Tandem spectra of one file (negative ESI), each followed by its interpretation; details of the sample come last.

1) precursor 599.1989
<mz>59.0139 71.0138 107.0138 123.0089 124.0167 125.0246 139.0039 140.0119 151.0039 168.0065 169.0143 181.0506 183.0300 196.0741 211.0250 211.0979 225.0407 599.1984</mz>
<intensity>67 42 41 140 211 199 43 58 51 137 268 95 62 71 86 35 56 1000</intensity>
<annotation>"C2H3O2-" "C3H3O2-" "" "" "C6H4O3-•" "C6H5O3-" "" "C6H4O4-•" "" "C7H4O5-•" "C7H5O5-" "" "C8H7O5-" "" "C9H7O6-" "" "" "C27H35O15- precursor"</annotation>
Annotation: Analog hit: a known compound | CC(C)(O)C=C1C(=O)C(C)(C)C(=O)C(C)(C)C1(O)OC1OC(COC(=O)c2cc(O)c(O)c(O)c2)C(O)C(O)C1O | [M-H]- | delta +15.9949 | +O. Likely C27H36O15, observed as [M-H]-. Suggests an extra oxygen (hydroxylated or oxidized form). Treat the relationship as a lead only. Collision energy 27.5.

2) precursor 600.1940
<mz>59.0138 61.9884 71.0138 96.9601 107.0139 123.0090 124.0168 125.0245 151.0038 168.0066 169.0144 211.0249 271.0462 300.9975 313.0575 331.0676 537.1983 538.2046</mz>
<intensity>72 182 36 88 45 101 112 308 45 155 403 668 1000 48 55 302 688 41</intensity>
<annotation>"C2H3O2-" "" "" "" "" "" "C6H4O3-•" "C6H5O3-" "" "C7H4O5-•" "C7H5O5-" "C9H7O6-" "C11H11O8-" "" "C13H13O9-" "C13H15O10-" "" ""</annotation>
Annotation: Tentative composition C26H34NO15-. (p = 0.64). Collision energy 27.5.

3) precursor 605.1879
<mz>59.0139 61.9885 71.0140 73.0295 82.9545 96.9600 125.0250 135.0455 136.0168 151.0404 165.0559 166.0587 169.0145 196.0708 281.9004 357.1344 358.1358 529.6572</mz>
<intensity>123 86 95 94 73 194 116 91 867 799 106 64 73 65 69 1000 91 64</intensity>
<annotation>"C2H3O2-" "" "C3H3O2-" "C3H5O2-" "" "" "C6H5O3-" "C8H7O2-" "C7H4O3-•" "C8H7O3-" "C9H9O3-" "" "C7H5O5-" "" "" "C20H21O6-" "" ""</annotation>
Annotation: C29H33O14-; most likely C29H34O14 as [M-H]-. No structure assigned. (p = 0.94). Collision energy 27.5.
Possible structures for C29H34O14 [M-H]- (probability): COc1cc(C2OCC3C(c4ccc(OC5OC(COC(=O)CC(=O)O)C(O)C(O)C5O)c(OC)c4)OCC23)ccc1O (in silico) (0.22); none of these (0.78)

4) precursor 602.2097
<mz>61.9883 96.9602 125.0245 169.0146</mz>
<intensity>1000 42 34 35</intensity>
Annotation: The ion is best explained as C26H36NO15-. Collision energy 27.5.

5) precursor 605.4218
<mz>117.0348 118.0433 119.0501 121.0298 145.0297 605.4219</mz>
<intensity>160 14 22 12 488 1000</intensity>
<annotation>"C8H5O-" "" "C8H7O-" "" "C9H5O2-" "C39H57O5- precursor"</annotation>
Annotation: C39H57O5-; most likely C39H58O5 as [M-H]-. No structure assigned. (p = 0.97). Collision energy 27.5.

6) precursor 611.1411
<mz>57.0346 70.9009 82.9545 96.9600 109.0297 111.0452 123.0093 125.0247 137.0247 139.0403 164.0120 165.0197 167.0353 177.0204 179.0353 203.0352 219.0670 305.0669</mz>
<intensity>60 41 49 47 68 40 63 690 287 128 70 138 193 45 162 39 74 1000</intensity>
<annotation>"C3H5O-" "" "" "" "C6H5O2-" "C6H7O2-" "" "C6H5O3-" "C7H5O3-" "C7H7O3-" "" "C8H5O4-" "C8H7O4-" "C9H5O4-" "C9H7O4-" "" "C12H11O4-" "C15H13O7-"</annotation>
Annotation: Composition C30H27O14-; not identified further. (p = 1.00). Collision energy 27.5.

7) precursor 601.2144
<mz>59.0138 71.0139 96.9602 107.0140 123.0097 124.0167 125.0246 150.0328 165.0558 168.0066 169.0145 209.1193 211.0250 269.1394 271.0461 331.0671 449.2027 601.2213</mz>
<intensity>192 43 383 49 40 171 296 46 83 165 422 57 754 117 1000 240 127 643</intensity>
<annotation>"C2H3O2-" "C3H3O2-" "" "" "" "C6H4O3-•" "C6H5O3-" "" "" "C7H4O5-•" "C7H5O5-" "" "C9H7O6-" "" "C11H11O8-" "C13H15O10-" "" "C27H37O15- precursor"</annotation>
Annotation: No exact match. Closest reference: a known compound, CC(C)(O)C=C1C(=O)C(C)(C)C(=O)C(C)(C)C1(O)OC1OC(COC(=O)c2cc(O)c(O)c(O)c2)C(O)C(O)C1O ([M-H]- 583.2032), shifted by +18.0106 (+H2O). Ion formula C27H37O15-. Treat the relationship as a lead only. Collision energy 27.5.

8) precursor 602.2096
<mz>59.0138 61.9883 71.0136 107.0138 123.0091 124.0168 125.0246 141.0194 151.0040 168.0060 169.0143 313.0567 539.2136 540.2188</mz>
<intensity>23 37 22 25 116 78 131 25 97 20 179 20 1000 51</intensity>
<annotation>"" "" "" "" "" "" "C6H5O3-" "" "" "" "C7H5O5-" "" "" ""</annotation>
Annotation: The ion is best explained as C26H36NO15-. Collision energy 27.5.

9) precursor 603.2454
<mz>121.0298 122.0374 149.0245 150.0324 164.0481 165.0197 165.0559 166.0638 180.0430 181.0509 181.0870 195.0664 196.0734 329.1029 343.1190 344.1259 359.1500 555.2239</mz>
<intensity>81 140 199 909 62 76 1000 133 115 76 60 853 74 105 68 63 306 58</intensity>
<annotation>"C7H5O2-" "C7H6O2-•" "C8H5O3-" "C8H6O3-•" "" "C8H5O4-" "C9H9O3-" "C9H10O3-•" "C9H8O4-•" "C9H9O4-" "C10H13O3-" "C10H11O4-" "" "C18H17O6-" "C19H19O6-" "" "C20H23O6-" "C30H35O10- (CH4O2 lost)"</annotation>
Annotation: C31H39O12-; most likely C31H40O12 as [M-H]-. No structure assigned. Class: Dibenzylbutane lignans. (p = 0.98). Collision energy 27.5.
Possible structures for C31H40O12 [M-H]- (probability): COc1cc(C(O)C(CO)Oc2ccc(C(O)C(CO)Oc3c(OC)cc(CCCO)cc3OC)cc2OC)ccc1O (0.18); COc1cc(C(O)C(CO)Oc2c(OC)cc(C(O)C(CO)Oc3ccc(CCCO)cc3OC)cc2OC)ccc1O (in silico) (0.11); none of these (0.71)

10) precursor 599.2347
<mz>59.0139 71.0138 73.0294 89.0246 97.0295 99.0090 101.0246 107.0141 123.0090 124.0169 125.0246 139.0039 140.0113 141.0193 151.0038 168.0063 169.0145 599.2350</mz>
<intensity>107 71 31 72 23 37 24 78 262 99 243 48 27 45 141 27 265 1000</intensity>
<annotation>"C2H3O2-" "C3H3O2-" "C3H5O2-" "C3H5O3-" "C5H5O2-" "C4H3O3-" "C4H5O3-" "" "" "C6H4O3-•" "C6H5O3-" "" "C6H4O4-•" "C6H5O4-" "" "C7H4O5-•" "C7H5O5-" "C28H39O14- precursor"</annotation>
Annotation: C28H39O14-; most likely C28H40O14 as [M-H]-. No structure assigned. (p = 0.98). Collision energy 27.5.
Possible structures for C28H40O14 [M-H]- (probability): CC1=CCC(C(C)(C)OC2OC(COC3OC(CO)C(O)C3OC(=O)c3cc(O)c(O)c(O)c3)C(O)C(O)C2O)CC1 (0.16); none of these (0.84)

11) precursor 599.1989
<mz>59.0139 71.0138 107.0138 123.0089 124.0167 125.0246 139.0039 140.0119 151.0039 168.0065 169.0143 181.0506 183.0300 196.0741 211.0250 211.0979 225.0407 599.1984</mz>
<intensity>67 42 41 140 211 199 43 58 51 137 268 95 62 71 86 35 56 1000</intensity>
<annotation>"C2H3O2-" "C3H3O2-" "" "" "C6H4O3-•" "C6H5O3-" "" "C6H4O4-•" "" "C7H4O5-•" "C7H5O5-" "" "C8H7O5-" "" "C9H7O6-" "" "" "C27H35O15- precursor"</annotation>
Annotation: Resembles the [M-H]- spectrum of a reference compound (CC(C)(O)C=C1C(=O)C(C)(C)C(=O)C(C)(C)C1(O)OC1OC(COC(=O)c2cc(O)c(O)c(O)c2)C(O)C(O)C1O, m/z 583.2032); the precursor differs by +O. That gives C27H36O15 ([M-H]-). Most simply an extra oxygen (hydroxylated or oxidized form), position undetermined. The formula is firmer than the structure. Collision energy 27.5.

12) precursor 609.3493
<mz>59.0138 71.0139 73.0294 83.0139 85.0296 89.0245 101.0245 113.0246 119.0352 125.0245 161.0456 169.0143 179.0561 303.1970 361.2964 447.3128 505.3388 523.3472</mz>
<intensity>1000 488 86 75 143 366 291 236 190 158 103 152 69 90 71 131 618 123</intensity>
<annotation>"C2H3O2-" "C3H3O2-" "C3H5O2-" "C4H3O2-" "C4H5O2-" "C3H5O3-" "C4H5O3-" "C5H5O3-" "C4H7O4-" "C6H5O3-" "C6H9O5-" "C7H5O5-" "C6H11O6-" "C19H27O3-" "C20H41O5-" "C27H43O5-" "C26H49O9-" ""</annotation>
Annotation: Composition C29H53O13-; not identified further. (p = 0.95). Collision energy 27.5.

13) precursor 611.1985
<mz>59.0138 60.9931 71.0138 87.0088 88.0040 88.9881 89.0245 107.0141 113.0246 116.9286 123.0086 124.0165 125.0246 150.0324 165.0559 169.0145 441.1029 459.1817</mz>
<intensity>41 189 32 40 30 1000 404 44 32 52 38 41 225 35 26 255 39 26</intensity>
<annotation>"C2H3O2-" "CHO3-" "" "C3H3O3-" "" "C2HO4-" "C3H5O3-" "" "" "" "" "" "C6H5O3-" "" "" "C7H5O5-" "" ""</annotation>
Annotation: Tentative composition C28H35O15-. (p = 0.78). Collision energy 27.5.

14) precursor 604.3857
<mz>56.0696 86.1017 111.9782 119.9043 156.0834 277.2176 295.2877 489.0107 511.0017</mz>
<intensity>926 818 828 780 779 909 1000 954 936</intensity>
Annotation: No confident match or formula. Collision energy 27.5.

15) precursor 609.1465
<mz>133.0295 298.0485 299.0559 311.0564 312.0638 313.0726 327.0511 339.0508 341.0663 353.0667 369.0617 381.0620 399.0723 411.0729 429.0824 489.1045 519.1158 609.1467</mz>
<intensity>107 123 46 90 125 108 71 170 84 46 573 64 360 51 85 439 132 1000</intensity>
<annotation>"" "C16H10O6-•" "C16H11O6-" "C17H11O6-" "C17H12O6-•" "C17H13O6-" "" "C18H11O7-" "C18H13O7-" "" "C19H13O8-" "C20H13O8-" "C20H15O9-" "C21H15O9-" "C21H17O10-" "C23H21O12-" "C24H23O13- (C3H6O3 lost)" "C27H29O16- precursor"</annotation>
Annotation: Tentative: Luteolin 6-C-glucoside 8-C-arabinoside (C27H30O16, [M-H]-), c1(O)c(C2OC(CO)C(O)C(O)C2O)c(O)c(C2OC(CO)C(O)C(O)C2O)c2oc(-c3ccc(O)c(O)c3)cc(=O)c12, or a close isomer. Collision energy 27.5.

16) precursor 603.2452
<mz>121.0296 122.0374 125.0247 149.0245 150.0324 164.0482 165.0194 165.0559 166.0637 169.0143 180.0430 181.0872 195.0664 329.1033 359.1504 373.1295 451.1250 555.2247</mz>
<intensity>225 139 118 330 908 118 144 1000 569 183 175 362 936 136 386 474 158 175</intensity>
<annotation>"C7H5O2-" "C7H6O2-•" "C6H5O3-" "C8H5O3-" "C8H6O3-•" "C9H8O3-•" "C8H5O4-" "C9H9O3-" "C9H10O3-•" "C7H5O5-" "C9H8O4-•" "C10H13O3-" "C10H11O4-" "C18H17O6-" "C20H23O6-" "C20H21O7-" "C21H23O11-" "C30H35O10- (CH4O2 lost)"</annotation>
Annotation: C31H39O12-; most likely C31H40O12 as [M-H]-. No structure assigned. (p = 0.98). Collision energy 27.5.
Possible structures for C31H40O12 [M-H]- (probability): COc1cc(C(O)C(CO)Oc2ccc(C(O)C(CO)Oc3c(OC)cc(CCCO)cc3OC)cc2OC)ccc1O (0.18); COc1cc(C(O)C(CO)Oc2c(OC)cc(C(O)C(CO)Oc3ccc(CCCO)cc3OC)cc2OC)ccc1O (in silico) (0.11); none of these (0.71)

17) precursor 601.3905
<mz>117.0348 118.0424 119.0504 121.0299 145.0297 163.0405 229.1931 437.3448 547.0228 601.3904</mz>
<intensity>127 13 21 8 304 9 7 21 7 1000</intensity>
<annotation>"C8H5O-" "" "C8H7O-" "" "C9H5O2-" "" "" "C30H45O2-" "" "C39H53O5- precursor"</annotation>
Annotation: C39H53O5-; most likely C39H54O5 as [M-H]-. No structure assigned. (p = 0.99). Collision energy 27.5.
Possible structures for C39H54O5 [M-H]- (probability): C=C(C)C1CCC2(C(=O)O)CCC3(C)C(CCC4C5(C)CCC(OC(=O)C=Cc6ccc(O)cc6)C(C)(C)C5CCC43C)C12 (0.05); CC1(C)CCC2(C(=O)O)CC=C3C(C)(CCC4C3(C)CCC3C(C)(C)C(OC(=O)C=Cc5ccc(O)cc5)CCC43C)C2C1 (0.04); 3-(p-coumaroyl)ursolic acid, CC1CCC2(C(=O)O)CCC3(C)C(=CCC4C5(C)CCC(OC(=O)C=Cc6ccc(O)cc6)C(C)(C)C5CCC43C)C2C1C (0.03); none of these (0.88)

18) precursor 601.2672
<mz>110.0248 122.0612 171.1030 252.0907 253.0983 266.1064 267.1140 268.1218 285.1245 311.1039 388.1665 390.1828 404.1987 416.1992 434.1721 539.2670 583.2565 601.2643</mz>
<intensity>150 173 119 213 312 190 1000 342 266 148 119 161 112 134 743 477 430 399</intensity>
<annotation>"C5H4NO2-" "C7H8NO-" "C9H15O3-" "C15H12N2O2-•" "C15H13N2O2-" "C16H14N2O2-•" "C16H15N2O2-" "C16H16N2O2-•" "C16H17N2O3-" "C17H15N2O4-" "C23H22N3O3-" "C23H24N3O3-" "C24H26N3O3-" "C25H26N3O3-" "C24H24N3O5-" "C32H35N4O4- (CH2O3 lost)" "C33H35N4O6- (H2O lost)" "C33H37N4O7- precursor"</annotation>
Annotation: C33H37N4O7-; most likely C33H38N4O7 as [M-H]-. No structure assigned. (p = 1.00). Collision energy 27.5.

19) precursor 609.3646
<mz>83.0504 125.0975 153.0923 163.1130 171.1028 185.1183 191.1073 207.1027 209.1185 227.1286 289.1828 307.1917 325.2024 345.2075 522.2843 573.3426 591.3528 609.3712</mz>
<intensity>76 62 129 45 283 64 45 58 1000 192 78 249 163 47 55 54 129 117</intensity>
<annotation>"C5H7O-" "C8H13O-" "C9H13O2-" "C11H15O-" "C9H15O3-" "C10H17O3-" "C12H15O2-" "C12H15O3-" "C12H17O3-" "C12H19O4-" "" "C18H27O4-" "C18H29O5-" "C21H29O4-" "" "C33H49O8- (2 H2O lost)" "C33H51O9- (H2O lost)" "C33H53O10- precursor"</annotation>
Annotation: Tentative composition C33H53O10-. (p = 0.88). Collision energy 27.5.

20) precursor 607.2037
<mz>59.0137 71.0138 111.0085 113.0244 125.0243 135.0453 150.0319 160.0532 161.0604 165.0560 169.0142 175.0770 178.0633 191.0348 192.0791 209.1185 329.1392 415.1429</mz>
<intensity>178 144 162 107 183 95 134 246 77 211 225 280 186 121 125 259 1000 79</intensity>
<annotation>"C2H3O2-" "C3H3O2-" "C5H3O3-" "C5H5O3-" "C6H5O3-" "C8H7O2-" "C8H6O3-•" "C10H8O2-•" "C10H9O2-" "C9H9O3-" "C7H5O5-" "C11H11O2-" "C10H10O3-•" "C10H7O4-" "C11H12O3-•" "C12H17O3-" "C19H21O5-" ""</annotation>
Annotation: C29H35O14-; most likely C29H36O14 as [M-H]-. No structure assigned. (p = 0.78). Collision energy 27.5.
Possible structures for C29H36O14 [M-H]- (probability): COc1cc(C2OCC(Cc3ccc(OC4OC(COC(=O)CC(=O)O)C(O)C(O)C4O)c(OC)c3)C2CO)ccc1O (in silico) (0.07); COc1cc(CC2COC(c3ccc(OC4OC(COC(=O)CC(=O)O)C(O)C(O)C4O)c(OC)c3)C2CO)ccc1O (in silico) (0.04); none of these (0.89)

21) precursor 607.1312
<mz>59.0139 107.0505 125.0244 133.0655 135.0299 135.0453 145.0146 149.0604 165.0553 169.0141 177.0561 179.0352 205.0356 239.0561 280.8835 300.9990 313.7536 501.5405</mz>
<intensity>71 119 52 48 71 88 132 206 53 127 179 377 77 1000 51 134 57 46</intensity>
<annotation>"C2H3O2-" "C7H7O-" "C6H5O3-" "C9H9O-" "C4H7O5-" "C8H7O2-" "C5H5O5-" "C9H9O2-" "C9H9O3-" "C7H5O5-" "C10H9O3-" "C9H7O4-" "C7H9O7-" "C11H11O6-" "" "" "" ""</annotation>
Annotation: Tentative composition C27H27O16-. (p = 0.81). Collision energy 27.5.

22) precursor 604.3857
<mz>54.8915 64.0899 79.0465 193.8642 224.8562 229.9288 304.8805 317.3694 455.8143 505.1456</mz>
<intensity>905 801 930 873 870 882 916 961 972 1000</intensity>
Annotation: No confident match or formula. Collision energy 27.5.

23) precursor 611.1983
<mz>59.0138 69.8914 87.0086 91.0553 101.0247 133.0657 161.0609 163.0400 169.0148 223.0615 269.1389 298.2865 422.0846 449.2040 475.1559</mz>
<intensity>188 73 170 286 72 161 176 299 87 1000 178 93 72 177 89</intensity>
<annotation>"C2H3O2-" "" "C3H3O3-" "C7H7-" "C4H5O3-" "C9H9O-" "C10H9O2-" "C9H7O3-" "C7H5O5-" "C11H11O5-" "C14H21O5-" "" "" "" ""</annotation>
Annotation: Composition C28H35O15-; not identified further. (p = 0.98). Collision energy 27.5.
Possible structures (probability): CC=C1C(OC2OC(CO)C(O)C(O)C2O)OC=C(C(=O)OC)C1CC(=O)OCCc1ccc2c(c1)OCCO2 as [M+HCOO]- (0.26); COc1cc(C=CC(=O)OCC2OC(OCC3C(=O)OCC4C(CO)=CCC34)C(O)C(O)C2O)cc(OC)c1O as [M+HCOO]- (0.12); COc1cc(C=CC(=O)OCC2OC(OCC3=CCC4C(CO)C(=O)OCC34)C(O)C(O)C2O)cc(OC)c1O as [M+HCOO]- (0.09); COc1cc(C=CC(=O)OCC2OC(OC3OC=CC4(O)C(O)CC(C)(OC(C)=O)C34)C(O)C(O)C2O)cc(OC)c1O as [M-H]- (0.07); none of these (0.46)

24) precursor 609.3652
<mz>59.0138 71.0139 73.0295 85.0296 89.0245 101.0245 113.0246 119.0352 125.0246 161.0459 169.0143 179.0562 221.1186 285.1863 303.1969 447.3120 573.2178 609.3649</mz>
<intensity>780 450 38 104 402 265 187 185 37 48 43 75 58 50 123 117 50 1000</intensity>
<annotation>"C2H3O2-" "C3H3O2-" "C3H5O2-" "C4H5O2-" "C3H5O3-" "C4H5O3-" "C5H5O3-" "C4H7O4-" "C6H5O3-" "C6H9O5-" "C7H5O5-" "C6H11O6-" "C13H17O3-" "C19H25O2-" "C19H27O3-" "C27H43O5-" "" "C33H53O10- precursor"</annotation>
Annotation: C33H53O10-; most likely C33H54O10 as [M-H]-. No structure assigned. (p = 0.91). Collision energy 27.5.

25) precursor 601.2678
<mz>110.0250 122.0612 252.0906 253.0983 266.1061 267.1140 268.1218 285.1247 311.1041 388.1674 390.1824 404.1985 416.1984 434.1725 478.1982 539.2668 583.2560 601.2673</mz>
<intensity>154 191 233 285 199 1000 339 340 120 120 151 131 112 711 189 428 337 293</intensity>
<annotation>"C5H4NO2-" "C7H8NO-" "C15H12N2O2-•" "C15H13N2O2-" "C16H14N2O2-•" "C16H15N2O2-" "C16H16N2O2-•" "C16H17N2O3-" "C17H15N2O4-" "C23H22N3O3-" "C23H24N3O3-" "C24H26N3O3-" "C25H26N3O3-" "C24H24N3O5-" "C26H28N3O6-" "C32H35N4O4- (CH2O3 lost)" "C33H35N4O6- (H2O lost)" "C33H37N4O7- precursor"</annotation>
Annotation: C33H37N4O7-; most likely C33H38N4O7 as [M-H]-. No structure assigned. Class: Tetrapyrroles and derivatives. (p = 1.00). Collision energy 27.5.

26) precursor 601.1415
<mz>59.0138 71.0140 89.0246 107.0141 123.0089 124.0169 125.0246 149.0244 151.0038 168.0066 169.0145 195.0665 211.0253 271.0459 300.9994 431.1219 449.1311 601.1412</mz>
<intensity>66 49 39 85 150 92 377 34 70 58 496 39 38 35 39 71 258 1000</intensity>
<annotation>"C2H3O2-" "C3H3O2-" "C3H5O3-" "" "" "C6H4O3-•" "C6H5O3-" "C8H5O3-" "" "C7H4O5-•" "C7H5O5-" "C10H11O4-" "C9H7O6-" "C11H11O8-" "" "C18H23O12-" "C18H25O13-" "C25H29O17- precursor"</annotation>
Annotation: C25H29O17-; most likely C25H30O17 as [M-H]-. No structure assigned. (p = 0.98). Collision energy 27.5.

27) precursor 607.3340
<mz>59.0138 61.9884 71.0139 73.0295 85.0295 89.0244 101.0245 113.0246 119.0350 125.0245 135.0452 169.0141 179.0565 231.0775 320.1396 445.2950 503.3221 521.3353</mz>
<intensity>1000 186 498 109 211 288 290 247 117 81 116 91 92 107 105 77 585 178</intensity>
<annotation>"C2H3O2-" "" "C3H3O2-" "C3H5O2-" "C4H5O2-" "C3H5O3-" "C4H5O3-" "C5H5O3-" "C4H7O4-" "C6H5O3-" "C8H7O2-" "C7H5O5-" "C6H11O6-" "" "" "C27H41O5-" "C26H47O9-" "C26H49O10- (C3H2O3 lost)"</annotation>
Annotation: Composition C29H51O13-; not identified further. (p = 0.95). Collision energy 27.5.

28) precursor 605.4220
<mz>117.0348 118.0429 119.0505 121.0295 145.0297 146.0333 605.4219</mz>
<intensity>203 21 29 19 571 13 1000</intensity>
<annotation>"C8H5O-" "" "C8H7O-" "" "C9H5O2-" "" "C39H57O5- precursor"</annotation>
Annotation: C39H57O5-; most likely C39H58O5 as [M-H]-. No structure assigned. (p = 0.97). Collision energy 27.5.

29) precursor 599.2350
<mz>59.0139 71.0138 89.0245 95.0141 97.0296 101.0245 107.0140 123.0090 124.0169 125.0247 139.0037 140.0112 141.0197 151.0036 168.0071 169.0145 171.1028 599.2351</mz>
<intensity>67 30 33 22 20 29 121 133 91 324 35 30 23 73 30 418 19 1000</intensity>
<annotation>"C2H3O2-" "C3H3O2-" "C3H5O3-" "C5H3O2-" "C5H5O2-" "C4H5O3-" "" "" "C6H4O3-•" "C6H5O3-" "" "" "C6H5O4-" "" "" "C7H5O5-" "C9H15O3-" "C28H39O14- precursor"</annotation>
Annotation: C28H39O14-; most likely C28H40O14 as [M-H]-. No structure assigned. (p = 0.98). Collision energy 27.5.
Possible structures for C28H40O14 [M-H]- (probability): CC1=CCC(C(C)(C)OC2OC(COC3OC(CO)C(O)C3OC(=O)c3cc(O)c(O)c(O)c3)C(O)C(O)C2O)CC1 (0.16); none of these (0.84)

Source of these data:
Source given for the study: Stachyurus yunnanensis
Acquired on: Q Exactive
Project: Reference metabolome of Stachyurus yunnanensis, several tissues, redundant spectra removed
